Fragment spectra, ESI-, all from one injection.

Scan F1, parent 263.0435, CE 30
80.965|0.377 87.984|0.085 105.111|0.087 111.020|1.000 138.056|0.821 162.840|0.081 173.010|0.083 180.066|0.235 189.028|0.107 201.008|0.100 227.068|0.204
Composition C9H12ClN2O5-; not identified further. (p = 0.99). It comes off at 1.0 min.
Assigned peaks: m/z 111.020 C4H3N2O2- | m/z 138.056 C7H8NO2- | m/z 180.066 C9H10NO3- (loss of H2ClNO2) | m/z 227.068 C9H11N2O5- (loss of HCl)

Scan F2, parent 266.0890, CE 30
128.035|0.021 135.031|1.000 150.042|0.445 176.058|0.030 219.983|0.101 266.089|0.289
Composition C10H12N5O4-; not identified further. (p = 1.00). It comes off at 1.1 min.
Assigned peaks: m/z 135.031 C5H3N4O- | m/z 150.042 C5H4N5O- | m/z 266.089 C10H12N5O4- precursor

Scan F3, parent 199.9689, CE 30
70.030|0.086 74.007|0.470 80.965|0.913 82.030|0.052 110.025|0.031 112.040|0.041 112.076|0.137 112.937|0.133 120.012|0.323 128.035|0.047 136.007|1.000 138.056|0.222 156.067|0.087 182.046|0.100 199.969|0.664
Cysteine-S-sulfate, C3H7NO5S2, [M-H]-, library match (level 2). SMILES OC(=O)C(N)CSS(=O)(=O)O No standard was run, so an isomer is possible. Class: Organic acids and derivatives / Carboxylic acids and derivatives. It comes off at 1.1 min.
Assigned peaks: m/z 74.007 C2H4NS- | m/z 80.965 HO3S- | m/z 112.937 HO3S2- (loss of C3H5NO2) | m/z 120.012 C3H6NO2S- (loss of SO3) | m/z 136.007 C3H6NO3S- (loss of O2S) | m/z 199.969 C3H6NO5S2- precursor

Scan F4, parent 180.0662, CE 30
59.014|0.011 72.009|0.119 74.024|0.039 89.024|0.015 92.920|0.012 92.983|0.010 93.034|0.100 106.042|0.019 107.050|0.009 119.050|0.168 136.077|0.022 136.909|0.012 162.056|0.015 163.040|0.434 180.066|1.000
Neutral formula C9H11NO3 ([M-H]-); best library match Tyrosine, SMILES NC(Cc1ccc(O)cc1)C(=O)O. Stereochemistry is not determined. Belongs to Organic acids and derivatives > Carboxylic acids and derivatives. Co-elutes with F1, which gives this ion as a fragment: possibly formed in the source. It comes off at 1.1 min.
Assigned peaks: m/z 72.009 C2H2NO2- | m/z 74.024 C2H4NO2- glycinate | m/z 93.034 C6H5O- (loss of C3H5NO2) | m/z 107.050 C7H7O- (loss of C2H3NO2) | m/z 119.050 C8H7O- (loss of CH3NO2) | m/z 136.077 C8H10NO- (loss of CO2) | m/z 162.056 C9H8NO2- (loss of H2O) | m/z 163.040 C9H7O3- (loss of NH3) | m/z 180.066 C9H10NO3- precursor

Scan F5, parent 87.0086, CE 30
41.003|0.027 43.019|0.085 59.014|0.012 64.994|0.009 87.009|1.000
Composition C3H3O3-; not identified further. (p = 1.00). It comes off at 1.1 min.
Assigned peaks: m/z 41.003 C2HO- (loss of CH2O2) | m/z 43.019 C2H3O- (loss of CO2) | m/z 59.014 C2H3O2- (loss of CO) | m/z 87.009 C3H3O3- precursor

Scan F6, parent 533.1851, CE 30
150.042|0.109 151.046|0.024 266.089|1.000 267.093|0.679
Composition C20H25N10O8-; not identified further. Another ion of the same compound would help confirm this. (p = 0.98). It comes off at 1.1 min.
Assigned peaks: m/z 150.042 C5H4N5O- | m/z 266.089 C10H12N5O4-

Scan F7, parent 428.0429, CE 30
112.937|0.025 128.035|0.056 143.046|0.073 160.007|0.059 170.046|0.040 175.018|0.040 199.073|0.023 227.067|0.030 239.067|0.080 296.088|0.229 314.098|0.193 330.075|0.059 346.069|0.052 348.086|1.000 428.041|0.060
Likely formula C12H19N3O10S2 ([M-H]-, ion C12H18N3O10S2-). Class: Carboxylic acids and derivatives. (p = 0.99). It comes off at 1.1 min.
Assigned peaks: m/z 128.035 C5H6NO3- | m/z 143.046 C5H7N2O3- | m/z 160.007 C5H6NO3S- | m/z 175.018 C5H7N2O3S- | m/z 314.098 C12H16N3O7- | m/z 330.075 C12H16N3O6S- (loss of H2O4S) | m/z 348.086 C12H18N3O7S- (loss of SO3) | m/z 428.041 C12H18N3O10S2- precursor
Possible structures for C12H19N3O10S2 [M-H]- (probability): CC(=O)NC(CCC(=O)NC(CSS(=O)(=O)O)C(=O)NCC(=O)O)C(=O)O (in silico), p=0.22 | other, p=0.78

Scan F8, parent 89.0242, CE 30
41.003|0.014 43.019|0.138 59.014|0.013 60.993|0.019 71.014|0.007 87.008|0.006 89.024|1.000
Composition C3H5O3-; not identified further. May be an in-source fragment. (p = 1.00). It comes off at 1.1 min.
Assigned peaks: m/z 41.003 C2HO- (loss of CH4O2) | m/z 43.019 C2H3O- (loss of CH2O2) | m/z 59.014 C2H3O2- (loss of CH2O) | m/z 60.993 CHO3- (loss of C2H4) | m/z 71.014 C3H3O2- (loss of H2O) | m/z 89.024 C3H5O3- precursor

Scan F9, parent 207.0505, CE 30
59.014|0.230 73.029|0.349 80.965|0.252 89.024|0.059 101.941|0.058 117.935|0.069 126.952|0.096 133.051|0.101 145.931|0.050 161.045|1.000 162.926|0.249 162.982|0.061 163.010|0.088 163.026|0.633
Composition C7H11O7-; not identified further. (p = 0.99). It comes off at 1.1 min.
Assigned peaks: m/z 59.014 C2H3O2- | m/z 73.029 C3H5O2- | m/z 89.024 C3H5O3- | m/z 133.051 C5H9O4- (loss of C2H2O3) | m/z 161.045 C6H9O5- (loss of CH2O2)

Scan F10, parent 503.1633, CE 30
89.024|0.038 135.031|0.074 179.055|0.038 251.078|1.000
Composition C20H23N8O8-; not identified further. (p = 0.98). It comes off at 1.1 min.
Assigned peaks: m/z 135.031 C5H3N4O- | m/z 251.078 C10H11N4O4-

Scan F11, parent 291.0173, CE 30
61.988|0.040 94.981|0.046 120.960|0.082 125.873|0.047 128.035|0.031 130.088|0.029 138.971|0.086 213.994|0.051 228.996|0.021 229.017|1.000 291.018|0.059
Likely formula C10H12O8S ([M-H]-, ion C10H11O8S-). (p = 0.92). It comes off at 1.1 min.
Assigned peaks: m/z 94.981 CH3O3S- | m/z 120.960 C2HO4S- | m/z 138.971 C2H3O5S- | m/z 229.017 C9H9O5S- (loss of CH2O3) | m/z 291.018 C10H11O8S- precursor
Possible structures for C10H12O8S [M-H]- (probability): COc1cc(C(O)C(C(=O)O)S(=O)(=O)O)ccc1O (in silico), p=0.20 | other, p=0.80

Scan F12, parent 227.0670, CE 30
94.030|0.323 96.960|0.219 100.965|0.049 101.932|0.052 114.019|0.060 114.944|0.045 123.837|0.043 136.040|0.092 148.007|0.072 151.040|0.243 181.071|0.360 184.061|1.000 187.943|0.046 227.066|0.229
Likely formula C9H12N2O5 ([M-H]-, ion C9H11N2O5-). (p = 0.98). It comes off at 1.1 min.
Assigned peaks: m/z 94.030 C5H4NO- | m/z 114.019 C4H4NO3- | m/z 136.040 C7H6NO2- (loss of C2H5NO3) | m/z 151.040 C8H7O3- (loss of CH4N2O2) | m/z 184.061 C8H10NO4- (loss of HNCO) | m/z 227.066 C9H11N2O5- precursor
Possible structures for C9H12N2O5 [M-H]- (probability): deoxyuridine, O=c1ccn(C2CC(O)C(CO)O2)c(=O)[nH]1, p=0.34 | other, p=0.66

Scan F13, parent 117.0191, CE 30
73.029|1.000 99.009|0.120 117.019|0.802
Composition C4H5O4-; not identified further. (p = 1.00). It comes off at 1.1 min.
Assigned peaks: m/z 73.029 C3H5O2- (loss of CO2) | m/z 99.009 C4H3O3- (loss of H2O) | m/z 117.019 C4H5O4- precursor

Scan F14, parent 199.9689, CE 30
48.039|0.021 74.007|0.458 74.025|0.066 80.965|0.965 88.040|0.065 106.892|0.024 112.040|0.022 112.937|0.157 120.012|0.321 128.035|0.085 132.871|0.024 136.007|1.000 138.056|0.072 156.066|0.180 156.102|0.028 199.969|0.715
Level 2: Cysteine-S-sulfate | C3H7NO5S2 | [M-H]- | S(CC(N)C(=O)O)S(=O)(=O)O Regioisomers cannot be ruled out by MS2. Compound class: Organic acids and derivatives / Carboxylic acids and derivatives. It comes off at 1.1 min.
Assigned peaks: m/z 74.007 C2H4NS- | m/z 80.965 HO3S- | m/z 112.937 HO3S2- (loss of C3H5NO2) | m/z 120.012 C3H6NO2S- (loss of SO3) | m/z 136.007 C3H6NO3S- (loss of O2S) | m/z 199.969 C3H6NO5S2- precursor

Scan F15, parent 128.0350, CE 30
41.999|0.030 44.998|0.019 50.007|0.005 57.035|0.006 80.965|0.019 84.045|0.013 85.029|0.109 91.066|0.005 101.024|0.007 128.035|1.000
Composition C5H6NO3-; not identified further. (p = 1.00). It comes off at 1.1 min.
Assigned peaks: m/z 41.999 CNO- (loss of C4H6O2) | m/z 44.998 CHO2- (loss of C4H5NO) | m/z 57.035 C3H5O- (loss of C2HNO2) | m/z 84.045 C4H6NO- (loss of CO2) | m/z 85.029 C4H5O2- (loss of HNCO) | m/z 101.024 C4H5O3- (loss of HCN) | m/z 128.035 C5H6NO3- precursor

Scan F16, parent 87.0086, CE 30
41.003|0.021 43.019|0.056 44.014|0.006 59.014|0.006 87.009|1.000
Composition C3H3O3-; not identified further. (p = 1.00). It comes off at 1.2 min.
Assigned peaks: m/z 41.003 C2HO- (loss of CH2O2) | m/z 43.019 C2H3O- (loss of CO2) | m/z 59.014 C2H3O2- (loss of CO) | m/z 87.009 C3H3O3- precursor

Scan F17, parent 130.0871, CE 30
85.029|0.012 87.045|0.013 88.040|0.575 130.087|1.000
Composition C6H12NO2-; not identified further. Class: Carboxylic acids and derivatives. (p = 1.00). It comes off at 1.2 min.
Assigned peaks: m/z 88.040 C3H6NO2- (loss of C3H6) | m/z 130.087 C6H12NO2- precursor

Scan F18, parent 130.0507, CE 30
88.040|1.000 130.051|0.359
Likely formula C5H9NO3 ([M-H]-, ion C5H8NO3-). Class: Carboxylic acids and derivatives. (p = 0.97). It comes off at 1.2 min.
Assigned peaks: m/z 88.040 C3H6NO2- (loss of C2H2O) | m/z 130.051 C5H8NO3- precursor
Possible structures for C5H9NO3 [M-H]- (probability): N-acetylalanine, CC(=O)NC(C)C(=O)O, p=0.50 | N-Acetyl-beta-alanine, CC(=O)NCCC(=O)O, p=0.17 | other, p=0.33

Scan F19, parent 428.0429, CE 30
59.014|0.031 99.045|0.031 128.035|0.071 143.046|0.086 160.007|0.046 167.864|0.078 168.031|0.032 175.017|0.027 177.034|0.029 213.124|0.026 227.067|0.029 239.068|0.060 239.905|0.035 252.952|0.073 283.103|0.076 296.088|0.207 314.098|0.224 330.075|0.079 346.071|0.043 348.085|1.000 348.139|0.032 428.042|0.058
Likely formula C12H19N3O10S2 ([M-H]-, ion C12H18N3O10S2-). Class: Carboxylic acids and derivatives. (p = 0.97). It comes off at 1.2 min.
Assigned peaks: m/z 128.035 C5H6NO3- | m/z 143.046 C5H7N2O3- | m/z 160.007 C5H6NO3S- | m/z 314.098 C12H16N3O7- | m/z 330.075 C12H16N3O6S- (loss of H2O4S) | m/z 346.071 C12H16N3O7S- (loss of H2O3S) | m/z 348.085 C12H18N3O7S- (loss of SO3) | m/z 428.042 C12H18N3O10S2- precursor
Possible structures for C12H19N3O10S2 [M-H]- (probability): CC(=O)NC(CCC(=O)NC(CSS(=O)(=O)O)C(=O)NCC(=O)O)C(=O)O (in silico), p=0.22 | other, p=0.78

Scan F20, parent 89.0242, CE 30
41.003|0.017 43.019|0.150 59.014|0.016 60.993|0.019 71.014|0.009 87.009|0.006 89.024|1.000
Composition C3H5O3-; not identified further. May be an in-source fragment. (p = 1.00). It comes off at 1.2 min.
Assigned peaks: m/z 41.003 C2HO- (loss of CH4O2) | m/z 43.019 C2H3O- (loss of CH2O2) | m/z 59.014 C2H3O2- (loss of CH2O) | m/z 60.993 CHO3- (loss of C2H4) | m/z 71.014 C3H3O2- (loss of H2O) | m/z 89.024 C3H5O3- precursor

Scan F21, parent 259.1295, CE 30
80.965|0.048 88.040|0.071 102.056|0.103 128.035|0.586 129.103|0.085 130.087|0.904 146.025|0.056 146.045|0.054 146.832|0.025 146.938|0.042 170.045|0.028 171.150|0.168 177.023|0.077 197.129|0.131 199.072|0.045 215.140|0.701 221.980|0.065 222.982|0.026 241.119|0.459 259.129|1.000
Composition C11H19N2O5-; not identified further. Class: Carboxylic acids and derivatives. (p = 1.00). It comes off at 1.2 min.
Assigned peaks: m/z 88.040 C3H6NO2- | m/z 102.056 C4H8NO2- | m/z 128.035 C5H6NO3- | m/z 129.103 C6H13N2O- | m/z 130.087 C6H12NO2- | m/z 146.045 C5H8NO4- | m/z 171.150 C9H19N2O- (loss of C2O4) | m/z 197.129 C10H17N2O2- (loss of CH2O3) | m/z 199.072 C8H11N2O4- (loss of C3H8O) | m/z 215.140 C10H19N2O3- (loss of CO2) | m/z 241.119 C11H17N2O4- (loss of H2O) | m/z 259.129 C11H19N2O5- precursor

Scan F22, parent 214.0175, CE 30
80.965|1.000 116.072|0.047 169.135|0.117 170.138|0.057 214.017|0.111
Likely formula C8H9NO4S ([M-H]-, ion C8H8NO4S-). (p = 0.98). It comes off at 1.2 min.
Assigned peaks: m/z 80.965 HO3S- | m/z 214.017 C8H8NO4S- precursor

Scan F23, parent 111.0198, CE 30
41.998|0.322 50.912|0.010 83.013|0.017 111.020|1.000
Composition C4H3N2O2-; not identified further. May be an in-source fragment. (p = 1.00). It comes off at 1.2 min.
Assigned peaks: m/z 41.998 CNO- (loss of C3H3NO) | m/z 111.020 C4H3N2O2- precursor

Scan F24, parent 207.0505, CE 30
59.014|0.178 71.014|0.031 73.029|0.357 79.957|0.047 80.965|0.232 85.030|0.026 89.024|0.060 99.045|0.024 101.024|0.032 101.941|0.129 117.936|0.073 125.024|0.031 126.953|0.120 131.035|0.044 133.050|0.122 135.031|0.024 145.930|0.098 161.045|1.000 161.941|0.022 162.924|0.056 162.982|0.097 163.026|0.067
Composition C7H11O7-; not identified further. (p = 1.00). It comes off at 1.2 min.
Assigned peaks: m/z 59.014 C2H3O2- | m/z 73.029 C3H5O2- | m/z 89.024 C3H5O3- | m/z 131.035 C5H7O4- (loss of C2H4O3) | m/z 133.050 C5H9O4- (loss of C2H2O3) | m/z 161.045 C6H9O5- (loss of CH2O2)

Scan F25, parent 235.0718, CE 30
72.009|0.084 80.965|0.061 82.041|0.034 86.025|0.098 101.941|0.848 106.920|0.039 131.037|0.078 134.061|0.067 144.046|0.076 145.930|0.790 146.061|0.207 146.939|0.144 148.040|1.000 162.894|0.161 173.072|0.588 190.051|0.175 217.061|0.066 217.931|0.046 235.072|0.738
Formylkynurenine, NC(CC(=O)c1ccccc1NC=O)C(=O)O or a close isomer (C11H12N2O4, [M-H]-). (p = 0.94). It comes off at 1.2 min.
Assigned peaks: m/z 72.009 C2H2NO2- | m/z 86.025 C3H4NO2- | m/z 134.061 C8H8NO- | m/z 144.046 C9H6NO- (loss of C2H5NO3) | m/z 146.061 C9H8NO- (loss of C2H3NO3) | m/z 148.040 C8H6NO2- (loss of C3H5NO2) | m/z 173.072 C10H9N2O- (loss of CH2O3) | m/z 190.051 C10H8NO3- (loss of CH3NO) | m/z 217.061 C11H9N2O3- (loss of H2O) | m/z 235.072 C11H11N2O4- precursor
Possible structures for C11H12N2O4 [M-H]- (probability): Formylkynurenine, NC(CC(=O)c1ccccc1NC=O)C(=O)O, p=0.12 | other, p=0.88

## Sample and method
Sample origin: Mus musculus
Instrument: Thermo Orbitrap Exploris 120
Extract: 80% methanol-water
Treatment: sodium fluoride (gavage)
Strain: C57BL/6J
Dose: 24 mg/kg
Material: ileal contents
Time: 8 weeks
Dataset: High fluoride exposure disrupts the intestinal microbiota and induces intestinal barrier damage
